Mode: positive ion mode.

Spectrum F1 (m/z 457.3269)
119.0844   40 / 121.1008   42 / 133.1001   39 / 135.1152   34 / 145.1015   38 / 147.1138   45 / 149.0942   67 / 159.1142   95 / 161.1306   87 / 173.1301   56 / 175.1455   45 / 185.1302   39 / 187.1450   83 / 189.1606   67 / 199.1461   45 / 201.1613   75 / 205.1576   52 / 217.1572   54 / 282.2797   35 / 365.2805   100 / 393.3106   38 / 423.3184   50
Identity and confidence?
C29H45O4+; most likely C29H44O4 as [M+H]+. No structure assigned. (p = 0.76). It comes off at 6.4 min.
Candidates for C29H44O4 [M+H]+, with the chance of each: 30-Norhederagenin, C=C1CCC2(C(=O)O)CCC3(C)C(=CCC4C5(C)CCC(O)C(C)(CO)C5CCC43C)C2C1 (0.14); CC1=C2C3=CCC4C5(C)CC(O)C(O)C(C)C5CCC4(C)C3(C)CCC2(C(=O)O)CCC1C (0.03); none of these (0.83)
Fragment ions: 393.3106 = C28H41O+; 365.2805 = C26H37O+; 217.1572 = C15H21O+; 205.1576 = C14H21O+; 201.1613 = C15H21+; 199.1461 = C15H19+; 185.1302 = C14H17+; 175.1455 = C13H19+; 173.1301 = C13H17+; 161.1306 = C12H17+; 159.1142 = C12H15+; 149.0942 = C10H13O+; 145.1015 = C11H13+; 135.1152 = C10H15+; 133.1001 = C10H13+; 121.1008 = C9H13+; 119.0844 = C9H11+

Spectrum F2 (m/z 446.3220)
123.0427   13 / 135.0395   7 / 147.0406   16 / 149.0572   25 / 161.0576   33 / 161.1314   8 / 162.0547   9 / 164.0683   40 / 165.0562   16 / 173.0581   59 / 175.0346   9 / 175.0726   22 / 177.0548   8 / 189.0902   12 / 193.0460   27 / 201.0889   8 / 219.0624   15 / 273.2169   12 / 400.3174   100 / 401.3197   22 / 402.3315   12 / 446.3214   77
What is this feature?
Ion formula C27H44NO4+; adduct and structure open. (p = 0.97). It comes off at 6.6 min.
Fragment ions: 446.3214 = C27H44NO4+ (precursor); 402.3315 = C26H44NO2+; 400.3174 = C26H42NO2+; 273.2169 = C19H29O+; 219.0624 = C12H11O4+; 201.0889 = C13H13O2+; 189.0902 = C12H13O2+; 177.0548 = C10H9O3+; 175.0726 = C11H11O2+; 173.0581 = C11H9O2+; 164.0683 = C9H10NO2+; 162.0547 = C9H8NO2+; 161.1314 = C12H17+; 161.0576 = C10H9O2+; 149.0572 = C9H9O2+; 123.0427 = C7H7O2+

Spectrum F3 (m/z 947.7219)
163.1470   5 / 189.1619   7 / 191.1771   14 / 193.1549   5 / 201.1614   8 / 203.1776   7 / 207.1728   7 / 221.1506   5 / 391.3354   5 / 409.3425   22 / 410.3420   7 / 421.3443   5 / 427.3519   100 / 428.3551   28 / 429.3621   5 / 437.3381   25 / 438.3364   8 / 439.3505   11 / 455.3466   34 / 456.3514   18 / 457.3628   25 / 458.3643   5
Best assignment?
No confident match or formula. It comes off at 6.5 min.

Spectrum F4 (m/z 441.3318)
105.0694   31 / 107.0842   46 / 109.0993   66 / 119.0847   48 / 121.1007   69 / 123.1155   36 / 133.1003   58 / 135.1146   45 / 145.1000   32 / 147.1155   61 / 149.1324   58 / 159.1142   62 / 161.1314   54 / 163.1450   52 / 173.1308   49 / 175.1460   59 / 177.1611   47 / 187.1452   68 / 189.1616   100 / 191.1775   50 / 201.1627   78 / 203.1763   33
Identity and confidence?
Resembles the [M+H-H2O]+ spectrum of arjunic acid (CC1(C)CCC2(C(=O)O)CCC3(C)C(=CCC4C5(C)CC(O)C(O)C(C)(C)C5CCC43C)C2C1O, m/z 471.3469); the precursor differs by -CH2O. Ion formula C29H45O3+. The scaffold is a hypothesis. It comes off at 6.3 min.
Fragment ions: 203.1763 = C15H23+; 201.1627 = C15H21+; 191.1775 = C14H23+; 189.1616 = C14H21+; 187.1452 = C14H19+; 177.1611 = C13H21+; 175.1460 = C13H19+; 173.1308 = C13H17+; 161.1314 = C12H17+; 159.1142 = C12H15+; 149.1324 = C11H17+; 147.1155 = C11H15+; 145.1000 = C11H13+; 135.1146 = C10H15+; 133.1003 = C10H13+; 123.1155 = C9H15+; 121.1007 = C9H13+; 119.0847 = C9H11+; 109.0993 = C8H13+; 107.0842 = C8H11+; 105.0694 = C8H9+

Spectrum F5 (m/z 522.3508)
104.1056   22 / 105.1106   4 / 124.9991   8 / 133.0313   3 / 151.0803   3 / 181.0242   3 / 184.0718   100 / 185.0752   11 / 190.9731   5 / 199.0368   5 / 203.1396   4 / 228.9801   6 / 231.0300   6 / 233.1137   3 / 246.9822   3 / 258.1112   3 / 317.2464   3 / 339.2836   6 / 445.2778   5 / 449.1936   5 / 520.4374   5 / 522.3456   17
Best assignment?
lysophosphatidylcholine; LPC 18:1; C26H52NO7P; [M+H]+. Double-bond position and branching are not determined. It comes off at 6.8 min.
Fragment ions: 190.9731 = C5H4O6P+; 184.0718 = C5H15NO4P+; 124.9991 = C2H6O4P+; 104.1056 = C5H14NO+

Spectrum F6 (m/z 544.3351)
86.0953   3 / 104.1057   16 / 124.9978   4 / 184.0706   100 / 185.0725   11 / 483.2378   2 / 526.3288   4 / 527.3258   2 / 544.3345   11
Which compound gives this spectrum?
LPC 20:4, C28H50NO7P, [M+H]+; lysophosphatidylcholine by its class-specific fragments. Double-bond position and branching are not determined. It comes off at 6.3 min.
Fragment ions: 544.3345 = C28H51NO7P+ (precursor); 184.0706 = C5H15NO4P+; 104.1057 = C5H14NO+

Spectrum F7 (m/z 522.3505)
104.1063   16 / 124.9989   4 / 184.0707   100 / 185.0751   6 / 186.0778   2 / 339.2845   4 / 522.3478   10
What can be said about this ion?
Fragments are those of a lysophosphatidylcholine. Mass fits LPC 18:1, C26H52NO7P, as [M+H]+. The chain is known only by its carbons and double bonds. It comes off at 6.8 min.
Fragment ions: 184.0707 = C5H15NO4P+; 104.1063 = C5H14NO+

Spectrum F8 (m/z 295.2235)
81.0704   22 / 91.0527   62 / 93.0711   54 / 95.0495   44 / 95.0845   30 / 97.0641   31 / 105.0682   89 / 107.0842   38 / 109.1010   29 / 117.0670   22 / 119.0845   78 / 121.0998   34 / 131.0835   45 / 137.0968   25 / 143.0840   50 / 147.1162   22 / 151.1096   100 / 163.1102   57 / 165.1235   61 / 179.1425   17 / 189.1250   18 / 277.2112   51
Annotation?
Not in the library, but it fragments like 8-[3-oxo-2-[(E)-pent-2-enyl]cyclopenten-1-yl]octanoic acid (CCC=CCC1=C(CCCCCCCC(=O)O)CCC1=O) offset by +2.0157 = +H2. Formula C18H30O3, [M+H]+. The scaffold is a hypothesis. It comes off at 6.7 min.
Fragment ions: 179.1425 = C12H19O+; 163.1102 = C11H15O+; 151.1096 = C10H15O+; 147.1162 = C11H15+; 143.0840 = C11H11+; 137.0968 = C9H13O+; 131.0835 = C10H11+; 121.0998 = C9H13+; 119.0845 = C9H11+; 109.1010 = C8H13+; 107.0842 = C8H11+; 105.0682 = C8H9+; 97.0641 = C6H9O+; 95.0845 = C7H11+; 95.0495 = C6H7O+; 93.0711 = C7H9+; 91.0527 = C7H7+; 81.0704 = C6H9+

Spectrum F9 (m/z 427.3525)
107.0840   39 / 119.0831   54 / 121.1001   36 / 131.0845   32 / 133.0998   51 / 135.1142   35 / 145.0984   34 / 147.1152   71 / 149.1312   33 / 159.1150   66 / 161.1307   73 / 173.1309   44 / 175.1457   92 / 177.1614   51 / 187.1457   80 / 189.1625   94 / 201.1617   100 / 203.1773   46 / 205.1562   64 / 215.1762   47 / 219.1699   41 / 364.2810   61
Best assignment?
Best ion formula, uncertain: C29H47O2+. (p = 0.90). It comes off at 6.7 min.
Fragment ions: 215.1762 = C16H23+; 205.1562 = C14H21O+; 203.1773 = C15H23+; 201.1617 = C15H21+; 189.1625 = C14H21+; 187.1457 = C14H19+; 177.1614 = C13H21+; 175.1457 = C13H19+; 173.1309 = C13H17+; 161.1307 = C12H17+; 159.1150 = C12H15+; 149.1312 = C11H17+; 147.1152 = C11H15+; 133.0998 = C10H13+; 131.0845 = C10H11+; 121.1001 = C9H13+; 119.0831 = C9H11+; 107.0840 = C8H11+

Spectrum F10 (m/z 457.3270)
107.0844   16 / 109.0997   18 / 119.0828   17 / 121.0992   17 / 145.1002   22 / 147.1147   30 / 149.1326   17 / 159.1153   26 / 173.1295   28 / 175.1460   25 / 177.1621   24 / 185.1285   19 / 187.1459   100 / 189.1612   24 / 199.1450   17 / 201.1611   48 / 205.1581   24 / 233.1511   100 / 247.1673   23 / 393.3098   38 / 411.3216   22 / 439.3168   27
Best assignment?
C29H45O4+; most likely C29H44O4 as [M+H]+. No structure assigned. (p = 0.84). It comes off at 6.6 min.
Candidates for C29H44O4 [M+H]+, with the chance of each: 30-Norhederagenin, C=C1CCC2(C(=O)O)CCC3(C)C(=CCC4C5(C)CCC(O)C(C)(CO)C5CCC43C)C2C1 (0.14); CC1CCCC2(C(=O)O)CCC3(C)C(=CCC4C5(C)CC(O)C(=O)C(C)(C)C5CCC43C)C12 (0.04); none of these (0.82)
Fragment ions: 439.3168 = C29H43O3+; 411.3216 = C28H43O2+; 393.3098 = C28H41O+; 247.1673 = C16H23O2+; 233.1511 = C15H21O2+; 205.1581 = C14H21O+; 201.1611 = C15H21+; 199.1450 = C15H19+; 189.1612 = C14H21+; 187.1459 = C14H19+; 177.1621 = C13H21+; 175.1460 = C13H19+; 159.1153 = C12H15+; 149.1326 = C11H17+; 147.1147 = C11H15+; 145.1002 = C11H13+; 121.0992 = C9H13+; 109.0997 = C8H13+; 107.0844 = C8H11+

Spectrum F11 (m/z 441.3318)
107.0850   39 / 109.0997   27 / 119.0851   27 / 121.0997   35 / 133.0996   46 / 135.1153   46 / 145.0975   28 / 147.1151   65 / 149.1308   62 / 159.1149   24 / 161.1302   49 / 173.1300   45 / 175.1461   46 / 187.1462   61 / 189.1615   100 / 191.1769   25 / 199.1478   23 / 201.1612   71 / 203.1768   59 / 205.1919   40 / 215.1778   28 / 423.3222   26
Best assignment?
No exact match. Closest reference: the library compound, CC(CCC(O)C(C)C(=O)O)C1CCC2C3C(O)CC4CC(O)CCC4(C)C3CCC12C ([M+H-2H2O]+ 415.3207), shifted by +26.0157 (+C2H2). Ion formula C29H45O3+. Treat the relationship as a lead only. It comes off at 6.2 min.
Fragment ions: 423.3222 = C29H43O2+; 215.1778 = C16H23+; 203.1768 = C15H23+; 201.1612 = C15H21+; 199.1478 = C15H19+; 189.1615 = C14H21+; 187.1462 = C14H19+; 175.1461 = C13H19+; 173.1300 = C13H17+; 161.1302 = C12H17+; 159.1149 = C12H15+; 149.1308 = C11H17+; 147.1151 = C11H15+; 135.1153 = C10H15+; 133.0996 = C10H13+; 121.0997 = C9H13+; 119.0851 = C9H11+; 109.0997 = C8H13+; 107.0850 = C8H11+

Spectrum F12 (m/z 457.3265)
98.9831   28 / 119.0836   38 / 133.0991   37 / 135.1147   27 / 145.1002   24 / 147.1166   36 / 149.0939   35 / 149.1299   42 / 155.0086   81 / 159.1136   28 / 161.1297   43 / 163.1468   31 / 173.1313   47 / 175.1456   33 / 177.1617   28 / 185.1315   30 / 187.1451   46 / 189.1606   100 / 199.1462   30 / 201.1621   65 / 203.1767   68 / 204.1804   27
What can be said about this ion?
Ion formula C29H45O4+; adduct and structure open. (p = 1.00). It comes off at 6.6 min.
Fragment ions: 203.1767 = C15H23+; 201.1621 = C15H21+; 199.1462 = C15H19+; 189.1606 = C14H21+; 187.1451 = C14H19+; 185.1315 = C14H17+; 177.1617 = C13H21+; 175.1456 = C13H19+; 173.1313 = C13H17+; 163.1468 = C12H19+; 149.0939 = C10H13O+; 147.1166 = C11H15+; 145.1002 = C11H13+; 135.1147 = C10H15+; 133.0991 = C10H13+; 119.0836 = C9H11+

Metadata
Source: Mus musculus
MS platform: impact
Study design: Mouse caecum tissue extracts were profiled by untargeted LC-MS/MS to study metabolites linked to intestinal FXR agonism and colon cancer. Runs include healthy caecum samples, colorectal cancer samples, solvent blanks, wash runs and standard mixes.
Sample: material: caecum tissue; health: healthy; method: C18 RP-UHPLC, Bruker Maxis Impact, positive ESI; extract: methanol-water (1:1)
Dataset: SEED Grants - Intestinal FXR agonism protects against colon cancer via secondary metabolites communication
Keywords: SEED Grants, Mouse, GNPS, Metabolomics
